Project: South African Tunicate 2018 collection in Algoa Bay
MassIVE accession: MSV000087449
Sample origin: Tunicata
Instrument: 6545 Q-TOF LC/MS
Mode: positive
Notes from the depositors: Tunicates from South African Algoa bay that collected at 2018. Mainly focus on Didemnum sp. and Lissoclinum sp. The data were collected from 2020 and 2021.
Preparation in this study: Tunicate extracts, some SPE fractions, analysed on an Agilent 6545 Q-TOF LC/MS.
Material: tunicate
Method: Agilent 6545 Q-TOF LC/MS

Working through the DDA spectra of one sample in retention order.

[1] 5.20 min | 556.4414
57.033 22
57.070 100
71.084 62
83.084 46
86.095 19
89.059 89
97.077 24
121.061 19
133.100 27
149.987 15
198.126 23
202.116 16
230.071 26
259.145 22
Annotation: Composition C28H62NO9+; not identified further. Likely class: Organooxygen compounds.
Peak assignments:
57.033 C3H5O+
57.070 C4H9+
71.084 C5H11+
83.084 C6H11+
89.059 C4H9O2+
198.126 C14H16N+

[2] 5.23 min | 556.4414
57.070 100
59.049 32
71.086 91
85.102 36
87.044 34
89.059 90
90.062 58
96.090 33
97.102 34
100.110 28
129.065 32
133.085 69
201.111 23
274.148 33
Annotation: C28H62NO9+; most likely C28H58O9 as [M+NH4]+. No structure assigned. Likely class: Organooxygen compounds.
Chance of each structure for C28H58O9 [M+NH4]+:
Octaethylene glycol monododecyl ether, CCCCCCCCCCCCOCCOCCOCCOCCOCCOCCOCCOCCO (0.49)
not listed (0.51)
Peak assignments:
57.070 C4H9+
59.049 C3H7O+
71.086 C5H11+
87.044 C4H7O2+
89.059 C4H9O2+
97.102 C7H13+
133.085 C6H13O3+
201.111 C10H17O4+

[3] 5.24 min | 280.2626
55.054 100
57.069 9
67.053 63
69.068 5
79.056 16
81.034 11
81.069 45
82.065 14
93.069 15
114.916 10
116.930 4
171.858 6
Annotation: Composition C18H34NO+; not identified further.
Peak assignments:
55.054 C4H7+
57.069 C4H9+
67.053 C5H7+
81.034 C5H5O+
81.069 C6H9+
82.065 C5H8N+
93.069 C7H9+

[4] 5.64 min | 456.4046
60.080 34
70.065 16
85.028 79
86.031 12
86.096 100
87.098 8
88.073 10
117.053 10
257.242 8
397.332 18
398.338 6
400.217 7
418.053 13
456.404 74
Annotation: [M+H]+ of CAR 20:0, C27H53NO4 (rule-based lipid annotation).
Peak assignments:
60.080 C3H10N+
70.065 C4H8N+
85.028 C4H5O2+
86.096 C5H12N+
117.053 C5H9O3+
456.404 C27H54NO4+ (precursor)

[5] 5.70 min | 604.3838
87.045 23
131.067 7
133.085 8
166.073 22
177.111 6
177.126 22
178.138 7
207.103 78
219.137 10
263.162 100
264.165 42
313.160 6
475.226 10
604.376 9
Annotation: Composition C34H54NO8+; not identified further. Likely class: Benzene and substituted derivatives.
Peak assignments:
87.045 C4H7O2+
207.103 C15H13N+•
219.137 C14H19O2+
263.162 C16H23O3+
604.376 C34H54NO8+ (precursor)

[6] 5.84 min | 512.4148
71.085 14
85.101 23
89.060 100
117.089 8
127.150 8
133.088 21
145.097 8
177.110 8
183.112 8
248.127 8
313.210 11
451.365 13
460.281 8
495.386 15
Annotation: Composition C26H58NO8+; not identified further. Likely class: Organooxygen compounds.
Peak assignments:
71.085 C5H11+
85.101 C6H13+
89.060 C4H9O2+
495.386 C26H55O8+

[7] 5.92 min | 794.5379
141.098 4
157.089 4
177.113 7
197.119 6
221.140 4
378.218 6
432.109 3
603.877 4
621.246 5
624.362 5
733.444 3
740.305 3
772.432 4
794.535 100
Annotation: Not annotated.

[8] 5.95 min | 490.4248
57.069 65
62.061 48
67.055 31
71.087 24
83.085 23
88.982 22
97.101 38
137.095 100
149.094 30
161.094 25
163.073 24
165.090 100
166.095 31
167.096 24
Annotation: Composition C31H56NO3+; not identified further. Likely class: Prenol lipids.
Peak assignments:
57.069 C4H9+
83.085 C6H11+
97.101 C7H13+
137.095 C9H13O+
165.090 C10H13O2+

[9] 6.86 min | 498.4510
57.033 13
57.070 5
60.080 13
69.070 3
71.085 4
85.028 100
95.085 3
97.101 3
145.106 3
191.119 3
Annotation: Composition C30H60NO4+; not identified further. Likely class: Fatty Acyls.
Peak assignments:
57.033 C3H5O+
57.070 C4H9+
60.080 C3H10N+
85.028 C4H5O2+

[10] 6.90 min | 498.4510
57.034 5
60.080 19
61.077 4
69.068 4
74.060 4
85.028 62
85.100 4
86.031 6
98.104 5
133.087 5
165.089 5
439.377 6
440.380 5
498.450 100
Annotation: Level 3: CAR 23:0 | C30H59NO4 | [M+H]+.
Peak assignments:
57.034 C3H5O+
60.080 C3H10N+
74.060 C3H8NO+
85.028 C4H5O2+
85.100 C6H13+
439.377 C27H51O4+
498.450 C30H60NO4+ (precursor)

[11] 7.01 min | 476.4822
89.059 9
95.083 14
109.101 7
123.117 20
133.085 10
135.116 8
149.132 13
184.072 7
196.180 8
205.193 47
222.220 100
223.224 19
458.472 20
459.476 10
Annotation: Ion formula probably C32H62NO+.
Peak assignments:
109.101 C8H13+
123.117 C9H15+
135.116 C10H15+
149.132 C11H17+
205.193 C15H25+
222.220 C15H28N+
458.472 C32H60N+

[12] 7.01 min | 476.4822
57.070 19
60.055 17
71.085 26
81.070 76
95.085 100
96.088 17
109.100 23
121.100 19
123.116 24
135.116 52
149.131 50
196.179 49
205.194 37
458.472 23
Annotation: Level 4: C32H62NO+.
Peak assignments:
57.070 C4H9+
71.085 C5H11+
81.070 C6H9+
95.085 C7H11+
109.100 C8H13+
121.100 C9H13+
123.116 C9H15+
135.116 C10H15+
149.131 C11H17+
205.194 C15H25+
458.472 C32H60N+

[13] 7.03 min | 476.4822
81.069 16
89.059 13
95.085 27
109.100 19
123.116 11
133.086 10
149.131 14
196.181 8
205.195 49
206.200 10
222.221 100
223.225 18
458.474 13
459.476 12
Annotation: Ion formula probably C32H62NO+.
Peak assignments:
81.069 C6H9+
95.085 C7H11+
109.100 C8H13+
123.116 C9H15+
149.131 C11H17+
205.195 C15H25+
222.221 C15H28N+

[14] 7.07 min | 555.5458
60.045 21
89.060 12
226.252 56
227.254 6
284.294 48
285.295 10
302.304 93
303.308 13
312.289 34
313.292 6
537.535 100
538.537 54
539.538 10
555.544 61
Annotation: C34H71N2O3+; most likely C34H70N2O3 as [M+H]+. No structure assigned.
Peak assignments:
60.045 C2H6NO+
226.252 C15H32N+
284.294 C18H38NO+
302.304 C18H40NO2+
312.289 C19H38NO2+
537.535 C34H69N2O2+
555.544 C34H71N2O3+ (precursor)

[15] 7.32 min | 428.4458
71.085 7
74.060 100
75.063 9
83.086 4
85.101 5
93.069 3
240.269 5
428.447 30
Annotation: C27H58NO2+; most likely C27H57NO2 as [M+H]+. No structure assigned.
Peak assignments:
71.085 C5H11+
74.060 C3H8NO+
85.101 C6H13+
240.269 C16H34N+
428.447 C27H58NO2+ (precursor)

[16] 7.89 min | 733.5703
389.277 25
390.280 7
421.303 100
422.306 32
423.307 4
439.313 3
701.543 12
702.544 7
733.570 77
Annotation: No confident match or formula.

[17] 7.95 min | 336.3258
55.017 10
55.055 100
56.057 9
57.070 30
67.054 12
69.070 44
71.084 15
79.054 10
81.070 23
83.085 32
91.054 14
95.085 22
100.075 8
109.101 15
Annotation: Composition C22H42NO+; not identified further.
Peak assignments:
55.017 C3H3O+
55.055 C4H7+
57.070 C4H9+
67.054 C5H7+
69.070 C5H9+
71.084 C5H11+
79.054 C6H7+
81.070 C6H9+
83.085 C6H11+
91.054 C7H7+
95.085 C7H11+
100.075 C5H10NO+
109.101 C8H13+

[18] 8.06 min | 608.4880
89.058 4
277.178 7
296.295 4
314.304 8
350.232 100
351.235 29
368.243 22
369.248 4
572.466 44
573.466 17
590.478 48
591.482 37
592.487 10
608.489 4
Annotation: Ion formula probably C36H66NO6+.
Peak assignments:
277.178 C17H25O3+
314.304 C19H40NO2+
350.232 C20H32NO4+
368.243 C20H34NO5+
572.466 C36H62NO4+
590.478 C36H64NO5+
591.482 C36H65NO5+•
608.489 C36H66NO6+ (precursor)

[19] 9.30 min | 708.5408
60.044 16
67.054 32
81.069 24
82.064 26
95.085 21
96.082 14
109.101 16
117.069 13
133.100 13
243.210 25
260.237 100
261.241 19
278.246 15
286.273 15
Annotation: Composition C41H74NO8+; not identified further. Likely class: Sphingolipids.
Peak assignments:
60.044 C2H6NO+
67.054 C5H7+
81.069 C6H9+
82.064 C5H8N+
95.085 C7H11+
109.101 C8H13+
117.069 C9H9+
133.100 C10H13+
243.210 C18H27+
260.237 C18H30N+
278.246 C18H32NO+
286.273 C17H36NO2+

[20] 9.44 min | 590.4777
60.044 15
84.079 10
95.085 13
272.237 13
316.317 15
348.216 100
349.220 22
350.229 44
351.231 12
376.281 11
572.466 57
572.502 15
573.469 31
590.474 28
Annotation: Composition C36H64NO5+; not identified further.
Peak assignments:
60.044 C2H6NO+
95.085 C7H11+
272.237 C19H30N+
348.216 C20H30NO4+
350.229 C20H32NO4+
376.281 C23H38NO3+
572.466 C36H62NO4+
590.474 C36H64NO5+ (precursor)
